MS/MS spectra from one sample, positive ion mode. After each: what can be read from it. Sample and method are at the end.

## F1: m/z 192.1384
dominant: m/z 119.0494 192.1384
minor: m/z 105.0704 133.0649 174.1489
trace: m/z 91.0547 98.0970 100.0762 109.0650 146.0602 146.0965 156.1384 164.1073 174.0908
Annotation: The ion is C12H18NO+. (p = 1.00). Retention 78 s.
Peaks:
192.1384: precursor
146.0965: C10H12N+ (loss of C2H6O)
133.0649: C9H9O+ (loss of C3H9N)
119.0494: C8H7O+ (loss of C4H11N)
105.0704: C8H9+ (loss of C4H9NO)
100.0762: C5H10NO+ (loss of C7H8)
98.0970: C6H12N+ (loss of C6H6O)

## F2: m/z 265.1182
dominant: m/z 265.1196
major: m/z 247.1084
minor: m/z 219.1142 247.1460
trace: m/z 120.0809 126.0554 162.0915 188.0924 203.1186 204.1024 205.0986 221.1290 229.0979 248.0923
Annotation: The ion is C13H17N2O4+. (p = 0.99). Retention 78 s.
Peaks:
265.1196: precursor
248.0923: C13H14NO4+ (loss of NH3)
247.1084: C13H15N2O3+ (loss of H2O)
229.0979: C13H13N2O2+ (loss of 2 H2O)
221.1290: C12H17N2O2+ (loss of CO2)
219.1142: C12H15N2O2+ (loss of CH2O2)
205.0986: C11H13N2O2+ (loss of C2H4O2)
204.1024: C12H14NO2+ (loss of CH3NO2)
203.1186: C12H15N2O+ (loss of CH2O3)
188.0924: C8H14NO4+ (loss of C5H3N)
162.0915: C10H12NO+
126.0554: C6H8NO2+
120.0809: C8H10N+

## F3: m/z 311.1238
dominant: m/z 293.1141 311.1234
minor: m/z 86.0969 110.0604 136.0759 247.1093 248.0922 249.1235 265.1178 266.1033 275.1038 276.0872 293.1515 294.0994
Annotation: C14H19N2O6+; most likely C14H18N2O6 as [M+H]+. No structure assigned. (p = 0.84). Retention 82 s.
Peaks:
311.1234: precursor
293.1141: C14H17N2O5+ (loss of H2O)
276.0872: C14H14NO5+ (loss of H2O + NH3)
275.1038: C14H15N2O4+ (loss of 2 H2O)
266.1033: C13H16NO5+ (loss of CH3NO)
249.1235: C13H17N2O3+ (loss of CH2O3)
248.0922: C13H14NO4+ (loss of CH5NO2)
247.1093: C13H15N2O3+ (loss of CH2O2 + H2O)
136.0759: C8H10NO+
110.0604: C6H8NO+
86.0969: C5H12N+

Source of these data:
Source given for the study: environmental samples
Mass spectrometer: Q Exactive
Preparation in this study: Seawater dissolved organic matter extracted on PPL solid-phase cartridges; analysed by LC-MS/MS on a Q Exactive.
Setting: coastal survey (MBHUI)
Extract: PPL solid phase extraction
Material: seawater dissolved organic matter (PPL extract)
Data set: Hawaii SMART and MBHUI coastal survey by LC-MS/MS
